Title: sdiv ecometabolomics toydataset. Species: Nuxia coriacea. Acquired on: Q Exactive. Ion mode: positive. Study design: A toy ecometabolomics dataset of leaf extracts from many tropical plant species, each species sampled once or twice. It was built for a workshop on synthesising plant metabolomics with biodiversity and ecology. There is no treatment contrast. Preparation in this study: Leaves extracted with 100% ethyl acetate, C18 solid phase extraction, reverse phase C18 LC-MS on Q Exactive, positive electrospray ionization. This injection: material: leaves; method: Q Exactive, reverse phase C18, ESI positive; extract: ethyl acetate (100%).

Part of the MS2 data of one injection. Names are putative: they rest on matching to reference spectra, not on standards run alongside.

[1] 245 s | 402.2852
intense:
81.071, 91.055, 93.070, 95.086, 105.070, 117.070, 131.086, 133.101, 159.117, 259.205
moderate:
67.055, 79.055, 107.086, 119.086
C21H40NO6+; most likely C21H36O6 as [M+NH4]+. No structure assigned.
Peak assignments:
  67.055: C5H7+
  79.055: C6H7+
  81.071: C6H9+
  91.055: C7H7+
  93.070: C7H9+
  95.086: C7H11+
  105.070: C8H9+
  107.086: C8H11+
  117.070: C9H9+
  119.086: C9H11+
  131.086: C10H11+
  133.101: C10H13+
  159.117: C12H15+
  259.205: C18H27O+ loss of C3H13NO5

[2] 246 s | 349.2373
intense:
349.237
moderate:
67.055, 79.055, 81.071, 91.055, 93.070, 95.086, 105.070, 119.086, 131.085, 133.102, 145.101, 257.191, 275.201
Tentative composition C21H33O4+.
Peak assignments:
  67.055: C5H7+
  79.055: C6H7+
  81.071: C6H9+
  91.055: C7H7+
  93.070: C7H9+
  95.086: C7H11+
  105.070: C8H9+
  119.086: C9H11+
  131.085: C10H11+
  133.102: C10H13+
  145.101: C11H13+
  257.191: C18H25O+ loss of C3H8O3
  275.201: C18H27O2+ loss of C3H6O2
  349.237: C21H33O4+ (precursor)

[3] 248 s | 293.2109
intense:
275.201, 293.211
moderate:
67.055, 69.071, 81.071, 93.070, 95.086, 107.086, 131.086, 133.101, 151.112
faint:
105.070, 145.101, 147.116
The ion is C18H29O3+. Likely class: Fatty Acyls.
Peak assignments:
  67.055: C5H7+
  69.071: C5H9+
  81.071: C6H9+
  93.070: C7H9+
  95.086: C7H11+ loss of C11H18O3
  105.070: C8H9+ loss of C10H20O3
  107.086: C8H11+ loss of C10H18O3
  131.086: C10H11+ loss of C8H18O3
  133.101: C10H13+ loss of C8H16O3
  145.101: C11H13+ loss of C7H16O3
  151.112: C10H15O+ loss of C8H14O2
  275.201: C18H27O2+ loss of H2O
  293.211: C18H29O3+ (precursor)

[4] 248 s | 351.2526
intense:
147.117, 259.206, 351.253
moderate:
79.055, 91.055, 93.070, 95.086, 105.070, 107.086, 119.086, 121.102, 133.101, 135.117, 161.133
The ion is C21H35O4+.
Peak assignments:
  79.055: C6H7+
  91.055: C7H7+
  93.070: C7H9+
  95.086: C7H11+
  105.070: C8H9+
  107.086: C8H11+
  119.086: C9H11+
  121.102: C9H13+
  133.101: C10H13+
  135.117: C10H15+
  147.117: C11H15+
  161.133: C12H17+ loss of C9H18O4
  259.206: C18H27O+ loss of C3H8O3
  351.253: C21H35O4+ (precursor)

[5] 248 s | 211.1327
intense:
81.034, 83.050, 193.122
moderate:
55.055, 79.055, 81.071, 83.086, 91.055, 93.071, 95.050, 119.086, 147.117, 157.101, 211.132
The ion is C12H19O3+.
Peak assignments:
  55.055: C4H7+ loss of C8H12O3
  79.055: C6H7+ loss of C6H12O3
  81.034: C5H5O+ loss of C7H14O2
  81.071: C6H9+ loss of C6H10O3
  83.050: C5H7O+ loss of C7H12O2
  83.086: C6H11+ loss of C6H8O3
  91.055: C7H7+ loss of C5H12O3
  93.071: C7H9+ loss of C5H10O3
  95.050: C6H7O+ loss of C6H12O2
  119.086: C9H11+ loss of C3H8O3
  147.117: C11H15+ loss of CH2O2 + H2O
  193.122: C12H17O2+ loss of H2O
  211.132: C12H19O3+ (precursor)

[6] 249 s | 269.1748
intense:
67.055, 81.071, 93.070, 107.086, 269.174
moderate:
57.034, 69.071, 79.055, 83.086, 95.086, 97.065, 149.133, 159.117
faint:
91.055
The ion is C15H25O4+.
Peak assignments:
  57.034: C3H5O+
  67.055: C5H7+
  69.071: C5H9+
  79.055: C6H7+ loss of C9H18O4
  81.071: C6H9+ loss of C9H16O4
  83.086: C6H11+ loss of C9H14O4
  91.055: C7H7+ loss of C8H18O4
  93.070: C7H9+ loss of C8H16O4
  95.086: C7H11+ loss of C8H14O4
  97.065: C6H9O+ loss of C9H16O3
  107.086: C8H11+ loss of C7H14O4
  149.133: C11H17+ loss of C4H8O4
  159.117: C12H15+ loss of C3H10O4
  269.174: C15H25O4+ (precursor)

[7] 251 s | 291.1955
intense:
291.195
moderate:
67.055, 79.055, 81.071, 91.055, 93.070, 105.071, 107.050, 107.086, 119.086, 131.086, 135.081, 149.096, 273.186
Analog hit: FA 18:3;O2 | [M+H-H2O]+ | delta -2.0157 | -H2. Ion formula C18H27O3+. The formula is firmer than the structure.
Peak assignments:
  67.055: C5H7+
  79.055: C6H7+
  81.071: C6H9+
  91.055: C7H7+
  93.070: C7H9+ loss of C11H18O3
  105.071: C8H9+ loss of C10H18O3
  107.050: C7H7O+ loss of C11H20O2
  107.086: C8H11+ loss of C10H16O3
  119.086: C9H11+ loss of C9H16O3
  131.086: C10H11+ loss of C8H16O3
  135.081: C9H11O+ loss of C9H16O2
  149.096: C10H13O+ loss of C8H14O2
  273.186: C18H25O2+ loss of H2O
  291.195: C18H27O3+ (precursor)

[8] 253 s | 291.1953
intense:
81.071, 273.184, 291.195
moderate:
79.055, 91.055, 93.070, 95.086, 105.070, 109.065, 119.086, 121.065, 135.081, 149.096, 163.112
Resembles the [M+H-H2O]+ spectrum of FA 18:3;O2 (m/z 293.2111); the precursor differs by -H2. Ion formula C18H27O3+. The formula is firmer than the structure.
Peak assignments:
  79.055: C6H7+
  81.071: C6H9+
  91.055: C7H7+
  93.070: C7H9+ loss of C11H18O3
  95.086: C7H11+ loss of C11H16O3
  105.070: C8H9+ loss of C10H18O3
  109.065: C7H9O+ loss of C11H18O2
  119.086: C9H11+ loss of C9H16O3
  121.065: C8H9O+ loss of C10H18O2
  135.081: C9H11O+ loss of C9H16O2
  149.096: C10H13O+ loss of C8H14O2
  163.112: C11H15O+ loss of C7H12O2
  273.184: C18H25O2+ loss of H2O
  291.195: C18H27O3+ (precursor)

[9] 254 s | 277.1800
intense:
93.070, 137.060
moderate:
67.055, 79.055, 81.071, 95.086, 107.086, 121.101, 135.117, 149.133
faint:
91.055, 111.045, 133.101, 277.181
The ion is C17H25O3+.
Peak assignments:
  67.055: C5H7+
  79.055: C6H7+ loss of C11H18O3
  81.071: C6H9+ loss of C11H16O3
  91.055: C7H7+ loss of C10H18O3
  93.070: C7H9+ loss of C10H16O3
  95.086: C7H11+ loss of C10H14O3
  107.086: C8H11+ loss of C9H14O3
  111.045: C6H7O2+ loss of C11H18O
  121.101: C9H13+ loss of C8H12O3
  133.101: C10H13+ loss of C7H12O3
  135.117: C10H15+ loss of C7H10O3
  137.060: C8H9O2+ loss of C9H16O
  149.133: C11H17+ loss of C6H8O3
  277.181: C17H25O3+ (precursor)

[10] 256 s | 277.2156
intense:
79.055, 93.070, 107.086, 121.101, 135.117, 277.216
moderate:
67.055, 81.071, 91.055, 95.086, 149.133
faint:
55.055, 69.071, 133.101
FA 18:3;O, C18H30O3, [M+H-H2O]+ (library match). The places of the oxygens and of any double bond are not determined. Compound class: fatty acid.
Peak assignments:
  55.055: C4H7+
  67.055: C5H7+
  69.071: C5H9+
  79.055: C6H7+ loss of C12H22O2
  81.071: C6H9+ loss of C12H20O2
  91.055: C7H7+ loss of C11H22O2
  93.070: C7H9+ loss of C11H20O2
  95.086: C7H11+ loss of C11H18O2
  107.086: C8H11+ loss of C10H18O2
  121.101: C9H13+ loss of C9H16O2
  133.101: C10H13+ loss of C8H16O2
  135.117: C10H15+ loss of C8H14O2
  149.133: C11H17+ loss of C7H12O2
  277.216: C18H29O2+ (precursor)

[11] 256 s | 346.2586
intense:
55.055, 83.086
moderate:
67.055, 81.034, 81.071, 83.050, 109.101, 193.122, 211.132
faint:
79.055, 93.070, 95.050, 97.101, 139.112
C18H36NO5+; most likely C18H32O5 as [M+NH4]+. No structure assigned.
Peak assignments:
  55.055: C4H7+
  67.055: C5H7+
  79.055: C6H7+
  81.034: C5H5O+
  81.071: C6H9+
  83.050: C5H7O+
  83.086: C6H11+
  93.070: C7H9+
  95.050: C6H7O+
  97.101: C7H13+
  109.101: C8H13+
  139.112: C9H15O+

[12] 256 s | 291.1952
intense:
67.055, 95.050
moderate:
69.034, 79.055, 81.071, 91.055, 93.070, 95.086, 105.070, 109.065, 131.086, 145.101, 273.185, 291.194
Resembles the [M+H-H2O]+ spectrum of FA 18:3;O2 (m/z 293.2111); the precursor differs by -H2. Ion formula C18H27O3+. Treat the relationship as a lead only.
Peak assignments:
  67.055: C5H7+
  69.034: C4H5O+
  79.055: C6H7+
  81.071: C6H9+
  91.055: C7H7+
  93.070: C7H9+ loss of C11H18O3
  95.050: C6H7O+ loss of C12H20O2
  95.086: C7H11+ loss of C11H16O3
  105.070: C8H9+ loss of C10H18O3
  109.065: C7H9O+ loss of C11H18O2
  131.086: C10H11+ loss of C8H16O3
  273.185: C18H25O2+ loss of H2O
  291.194: C18H27O3+ (precursor)

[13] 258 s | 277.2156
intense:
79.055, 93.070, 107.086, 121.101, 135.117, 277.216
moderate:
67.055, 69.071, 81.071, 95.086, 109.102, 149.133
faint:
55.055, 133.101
The ion is C18H29O2+. Likely class: Fatty Acyls.
Peak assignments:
  55.055: C4H7+
  67.055: C5H7+
  69.071: C5H9+
  79.055: C6H7+ loss of C12H22O2
  81.071: C6H9+ loss of C12H20O2
  93.070: C7H9+ loss of C11H20O2
  95.086: C7H11+ loss of C11H18O2
  107.086: C8H11+ loss of C10H18O2
  109.102: C8H13+ loss of C10H16O2
  121.101: C9H13+ loss of C9H16O2
  133.101: C10H13+ loss of C8H16O2
  135.117: C10H15+ loss of C8H14O2
  149.133: C11H17+ loss of C7H12O2
  277.216: C18H29O2+ (precursor)

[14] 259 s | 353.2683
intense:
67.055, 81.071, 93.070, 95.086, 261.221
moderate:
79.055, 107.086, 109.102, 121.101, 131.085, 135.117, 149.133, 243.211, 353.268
The ion is C21H37O4+. Likely class: Fatty Acyls.
Peak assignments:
  67.055: C5H7+
  79.055: C6H7+
  81.071: C6H9+
  93.070: C7H9+
  95.086: C7H11+
  107.086: C8H11+
  109.102: C8H13+
  121.101: C9H13+
  131.085: C10H11+
  135.117: C10H15+
  149.133: C11H17+
  243.211: C18H27+ loss of C3H10O4
  261.221: C18H29O+ loss of C3H8O3
  353.268: C21H37O4+ (precursor)

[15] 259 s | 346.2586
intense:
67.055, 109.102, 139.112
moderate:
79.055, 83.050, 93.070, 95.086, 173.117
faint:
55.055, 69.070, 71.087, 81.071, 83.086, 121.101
C18H36NO5+; most likely C18H32O5 as [M+NH4]+. No structure assigned.
Peak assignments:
  55.055: C4H7+
  67.055: C5H7+
  69.070: C5H9+
  71.087: C5H11+
  79.055: C6H7+
  81.071: C6H9+
  83.050: C5H7O+
  83.086: C6H11+
  93.070: C7H9+
  95.086: C7H11+
  109.102: C8H13+
  121.101: C9H13+
  139.112: C9H15O+
  173.117: C9H17O3+ loss of C9H19NO2

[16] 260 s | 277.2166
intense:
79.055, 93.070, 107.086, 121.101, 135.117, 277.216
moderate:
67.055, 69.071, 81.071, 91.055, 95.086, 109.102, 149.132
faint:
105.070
The ion is C18H29O2+.
Peak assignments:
  67.055: C5H7+
  69.071: C5H9+
  79.055: C6H7+ loss of C12H22O2
  81.071: C6H9+ loss of C12H20O2
  91.055: C7H7+ loss of C11H22O2
  93.070: C7H9+ loss of C11H20O2
  95.086: C7H11+ loss of C11H18O2
  105.070: C8H9+ loss of C10H20O2
  107.086: C8H11+ loss of C10H18O2
  109.102: C8H13+ loss of C10H16O2
  121.101: C9H13+ loss of C9H16O2
  135.117: C10H15+ loss of C8H14O2
  149.132: C11H17+ loss of C7H12O2
  277.216: C18H29O2+ (precursor)

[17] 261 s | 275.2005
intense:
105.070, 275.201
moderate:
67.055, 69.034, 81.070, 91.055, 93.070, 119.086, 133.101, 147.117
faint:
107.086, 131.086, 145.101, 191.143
The ion is C18H27O2+. Likely class: Fatty Acyls.
Peak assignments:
  67.055: C5H7+
  69.034: C4H5O+
  81.070: C6H9+ loss of C12H18O2
  91.055: C7H7+ loss of C11H20O2
  93.070: C7H9+ loss of C11H18O2
  105.070: C8H9+ loss of C10H18O2
  107.086: C8H11+ loss of C10H16O2
  119.086: C9H11+ loss of C9H16O2
  131.086: C10H11+ loss of C8H16O2
  133.101: C10H13+ loss of C8H14O2
  145.101: C11H13+ loss of C7H14O2
  147.117: C11H15+ loss of C7H12O2
  191.143: C13H19O+ loss of C5H8O
  275.201: C18H27O2+ (precursor)

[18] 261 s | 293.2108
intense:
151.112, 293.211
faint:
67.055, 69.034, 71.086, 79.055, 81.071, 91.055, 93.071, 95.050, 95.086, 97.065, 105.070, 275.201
The ion is C18H29O3+.
Peak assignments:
  67.055: C5H7+
  69.034: C4H5O+
  71.086: C5H11+
  79.055: C6H7+
  81.071: C6H9+
  91.055: C7H7+
  93.071: C7H9+
  95.050: C6H7O+ loss of C12H22O2
  95.086: C7H11+ loss of C11H18O3
  97.065: C6H9O+ loss of C12H20O2
  105.070: C8H9+ loss of C10H20O3
  151.112: C10H15O+ loss of C8H14O2
  275.201: C18H27O2+ loss of H2O
  293.211: C18H29O3+ (precursor)

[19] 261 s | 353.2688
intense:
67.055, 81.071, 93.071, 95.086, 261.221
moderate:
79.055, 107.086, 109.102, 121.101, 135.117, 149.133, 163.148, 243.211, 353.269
The ion is C21H37O4+.
Peak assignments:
  67.055: C5H7+
  79.055: C6H7+
  81.071: C6H9+
  93.071: C7H9+
  95.086: C7H11+
  107.086: C8H11+
  109.102: C8H13+
  121.101: C9H13+
  135.117: C10H15+
  149.133: C11H17+
  163.148: C12H19+ loss of C9H18O4
  243.211: C18H27+ loss of C3H10O4
  261.221: C18H29O+ loss of C3H8O3
  353.269: C21H37O4+ (precursor)

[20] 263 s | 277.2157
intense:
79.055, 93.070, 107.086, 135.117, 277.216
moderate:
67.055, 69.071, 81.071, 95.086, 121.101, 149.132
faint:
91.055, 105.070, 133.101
The ion is C18H29O2+. Likely class: Fatty Acyls.
Peak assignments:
  67.055: C5H7+
  69.071: C5H9+
  79.055: C6H7+ loss of C12H22O2
  81.071: C6H9+ loss of C12H20O2
  91.055: C7H7+ loss of C11H22O2
  93.070: C7H9+ loss of C11H20O2
  95.086: C7H11+ loss of C11H18O2
  105.070: C8H9+ loss of C10H20O2
  107.086: C8H11+ loss of C10H18O2
  121.101: C9H13+ loss of C9H16O2
  133.101: C10H13+ loss of C8H16O2
  135.117: C10H15+ loss of C8H14O2
  149.132: C11H17+ loss of C7H12O2
  277.216: C18H29O2+ (precursor)

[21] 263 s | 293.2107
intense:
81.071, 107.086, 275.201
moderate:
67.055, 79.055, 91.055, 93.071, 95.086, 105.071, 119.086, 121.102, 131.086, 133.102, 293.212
The ion is C18H29O3+.
Peak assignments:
  67.055: C5H7+
  79.055: C6H7+
  81.071: C6H9+
  91.055: C7H7+
  93.071: C7H9+
  95.086: C7H11+ loss of C11H18O3
  105.071: C8H9+ loss of C10H20O3
  107.086: C8H11+ loss of C10H18O3
  119.086: C9H11+ loss of C9H18O3
  121.102: C9H13+ loss of C9H16O3
  131.086: C10H11+ loss of C8H18O3
  133.102: C10H13+ loss of C8H16O3
  275.201: C18H27O2+ loss of H2O
  293.212: C18H29O3+ (precursor)

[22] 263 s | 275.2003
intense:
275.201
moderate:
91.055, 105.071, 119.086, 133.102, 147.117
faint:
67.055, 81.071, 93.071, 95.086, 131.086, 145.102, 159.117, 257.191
The ion is C18H27O2+. Likely class: Fatty Acyls.
Peak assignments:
  67.055: C5H7+
  81.071: C6H9+ loss of C12H18O2
  91.055: C7H7+ loss of C11H20O2
  93.071: C7H9+ loss of C11H18O2
  95.086: C7H11+ loss of C11H16O2
  105.071: C8H9+ loss of C10H18O2
  119.086: C9H11+ loss of C9H16O2
  131.086: C10H11+ loss of C8H16O2
  133.102: C10H13+ loss of C8H14O2
  145.102: C11H13+ loss of C7H14O2
  147.117: C11H15+ loss of C7H12O2
  159.117: C12H15+ loss of C6H12O2
  257.191: C18H25O+ loss of H2O
  275.201: C18H27O2+ (precursor)

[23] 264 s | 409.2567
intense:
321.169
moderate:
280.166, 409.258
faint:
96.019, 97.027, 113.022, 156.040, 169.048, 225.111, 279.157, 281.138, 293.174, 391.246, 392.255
C21H38NaO6+; most likely C21H38O6 as [M+Na]+. No structure assigned. This ion alone may not settle the call.
Peak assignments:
  169.048: C6H10NaO4+
  281.138: C13H22NaO5+ loss of C8H16O
  321.169: C16H26NaO5+ loss of C5H12O
  391.246: C21H36NaO5+ loss of H2O
  409.258: C21H38NaO6+ (precursor)

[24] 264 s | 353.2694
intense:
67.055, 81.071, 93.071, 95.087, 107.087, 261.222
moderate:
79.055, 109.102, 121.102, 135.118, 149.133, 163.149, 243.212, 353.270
The ion is C21H37O4+. Likely class: Fatty Acyls.
Peak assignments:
  67.055: C5H7+
  79.055: C6H7+
  81.071: C6H9+
  93.071: C7H9+
  95.087: C7H11+
  107.087: C8H11+
  109.102: C8H13+
  121.102: C9H13+
  135.118: C10H15+
  149.133: C11H17+
  163.149: C12H19+ loss of C9H18O4
  243.212: C18H27+ loss of C3H10O4
  261.222: C18H29O+ loss of C3H8O3
  353.270: C21H37O4+ (precursor)

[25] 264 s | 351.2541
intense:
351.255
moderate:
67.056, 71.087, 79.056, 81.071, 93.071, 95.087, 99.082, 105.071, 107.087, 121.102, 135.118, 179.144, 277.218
The ion is C21H35O4+.
Peak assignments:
  81.071: C6H9+
  93.071: C7H9+
  95.087: C7H11+
  99.082: C6H11O+
  105.071: C8H9+
  107.087: C8H11+
  121.102: C9H13+
  135.118: C10H15+
  179.144: C12H19O+ loss of C9H16O3
  277.218: C18H29O2+ loss of C3H6O2
  351.255: C21H35O4+ (precursor)

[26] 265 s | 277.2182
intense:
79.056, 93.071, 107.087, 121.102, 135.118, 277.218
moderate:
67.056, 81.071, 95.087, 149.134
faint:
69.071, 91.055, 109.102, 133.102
Tentative composition C18H29O2+.
Peak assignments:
  79.056: C6H7+ loss of C12H22O2
  81.071: C6H9+ loss of C12H20O2
  91.055: C7H7+ loss of C11H22O2
  93.071: C7H9+ loss of C11H20O2
  95.087: C7H11+ loss of C11H18O2
  107.087: C8H11+ loss of C10H18O2
  109.102: C8H13+ loss of C10H16O2
  121.102: C9H13+ loss of C9H16O2
  133.102: C10H13+ loss of C8H16O2
  135.118: C10H15+ loss of C8H14O2
  149.134: C11H17+ loss of C7H12O2
  277.218: C18H29O2+ (precursor)

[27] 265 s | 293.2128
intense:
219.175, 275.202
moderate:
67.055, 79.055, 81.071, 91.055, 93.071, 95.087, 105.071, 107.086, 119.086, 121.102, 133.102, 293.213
The ion is C18H29O3+.
Peak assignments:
  67.055: C5H7+
  79.055: C6H7+
  81.071: C6H9+
  91.055: C7H7+
  93.071: C7H9+
  95.087: C7H11+ loss of C11H18O3
  105.071: C8H9+ loss of C10H20O3
  107.086: C8H11+ loss of C10H18O3
  119.086: C9H11+ loss of C9H18O3
  121.102: C9H13+ loss of C9H16O3
  133.102: C10H13+ loss of C8H16O3
  219.175: C15H23O+ loss of C3H6O2
  275.202: C18H27O2+ loss of H2O
  293.213: C18H29O3+ (precursor)

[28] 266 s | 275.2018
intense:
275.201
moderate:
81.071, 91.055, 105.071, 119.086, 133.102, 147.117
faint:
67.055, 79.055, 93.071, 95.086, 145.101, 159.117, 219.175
The ion is C18H27O2+. Likely class: Fatty Acyls.
Peak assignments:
  67.055: C5H7+
  79.055: C6H7+ loss of C12H20O2
  81.071: C6H9+ loss of C12H18O2
  91.055: C7H7+ loss of C11H20O2
  93.071: C7H9+ loss of C11H18O2
  95.086: C7H11+ loss of C11H16O2
  105.071: C8H9+ loss of C10H18O2
  119.086: C9H11+ loss of C9H16O2
  133.102: C10H13+ loss of C8H14O2
  145.101: C11H13+ loss of C7H14O2
  147.117: C11H15+ loss of C7H12O2
  159.117: C12H15+ loss of C6H12O2
  219.175: C15H23O+ loss of C3H4O
  275.201: C18H27O2+ (precursor)

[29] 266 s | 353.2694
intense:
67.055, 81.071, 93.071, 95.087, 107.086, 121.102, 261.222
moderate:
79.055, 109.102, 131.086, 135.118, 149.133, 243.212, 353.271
The ion is C21H37O4+. Likely class: Fatty Acyls.
Peak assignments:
  67.055: C5H7+
  79.055: C6H7+
  81.071: C6H9+
  93.071: C7H9+
  95.087: C7H11+
  107.086: C8H11+
  109.102: C8H13+
  121.102: C9H13+
  131.086: C10H11+
  135.118: C10H15+
  149.133: C11H17+
  243.212: C18H27+ loss of C3H10O4
  261.222: C18H29O+ loss of C3H8O3
  353.271: C21H37O4+ (precursor)

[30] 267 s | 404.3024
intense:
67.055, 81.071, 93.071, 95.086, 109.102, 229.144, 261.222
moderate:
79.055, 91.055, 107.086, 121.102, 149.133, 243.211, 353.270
C21H42NO6+; most likely C21H38O6 as [M+NH4]+. No structure assigned.
Peak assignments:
  67.055: C5H7+
  79.055: C6H7+
  81.071: C6H9+
  91.055: C7H7+
  93.071: C7H9+
  95.086: C7H11+
  107.086: C8H11+
  109.102: C8H13+
  121.102: C9H13+
  149.133: C11H17+
  229.144: C12H21O4+ loss of C9H21NO2
  243.211: C18H27+ loss of C3H15NO6
  261.222: C18H29O+ loss of C3H13NO5

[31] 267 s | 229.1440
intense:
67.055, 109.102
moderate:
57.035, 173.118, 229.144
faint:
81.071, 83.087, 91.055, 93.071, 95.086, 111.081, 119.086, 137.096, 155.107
C12H21O4+; most likely C12H20O4 as [M+H]+. No structure assigned.
Peak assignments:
  57.035: C3H5O+ loss of C9H16O3
  67.055: C5H7+ loss of C7H14O4
  81.071: C6H9+ loss of C6H12O4
  83.087: C6H11+ loss of C6H10O4
  91.055: C7H7+ loss of C5H14O4
  93.071: C7H9+ loss of C5H12O4
  95.086: C7H11+ loss of C5H10O4
  109.102: C8H13+ loss of C4H8O4
  111.081: C7H11O+ loss of C5H10O3
  119.086: C9H11+ loss of C3H10O4
  137.096: C9H13O+ loss of C3H8O3
  155.107: C9H15O2+ loss of C3H6O2
  173.118: C9H17O3+ loss of C3H4O
  229.144: C12H21O4+ (precursor)

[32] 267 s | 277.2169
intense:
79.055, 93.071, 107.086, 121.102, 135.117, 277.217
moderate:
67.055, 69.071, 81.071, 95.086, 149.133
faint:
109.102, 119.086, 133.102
The ion is C18H29O2+. Likely class: Fatty Acyls.
Peak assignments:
  67.055: C5H7+
  69.071: C5H9+
  79.055: C6H7+ loss of C12H22O2
  81.071: C6H9+ loss of C12H20O2
  93.071: C7H9+ loss of C11H20O2
  95.086: C7H11+ loss of C11H18O2
  107.086: C8H11+ loss of C10H18O2
  109.102: C8H13+ loss of C10H16O2
  119.086: C9H11+ loss of C9H18O2
  121.102: C9H13+ loss of C9H16O2
  133.102: C10H13+ loss of C8H16O2
  135.117: C10H15+ loss of C8H14O2
  149.133: C11H17+ loss of C7H12O2
  277.217: C18H29O2+ (precursor)

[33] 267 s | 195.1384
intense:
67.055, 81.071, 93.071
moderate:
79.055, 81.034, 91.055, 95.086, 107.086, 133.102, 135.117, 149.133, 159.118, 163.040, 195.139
The ion is C12H19O2+.
Peak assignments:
  67.055: C5H7+ loss of C7H12O2
  79.055: C6H7+ loss of C6H12O2
  81.034: C5H5O+ loss of C7H14O
  81.071: C6H9+ loss of C6H10O2
  91.055: C7H7+ loss of C5H12O2
  93.071: C7H9+ loss of C5H10O2
  95.086: C7H11+ loss of C5H8O2
  107.086: C8H11+ loss of C4H8O2
  133.102: C10H13+ loss of C2H6O2
  135.117: C10H15+ loss of C2H4O2
  149.133: C11H17+ loss of CH2O2
  159.118: C12H15+ loss of 2 H2O
  195.139: C12H19O2+ (precursor)
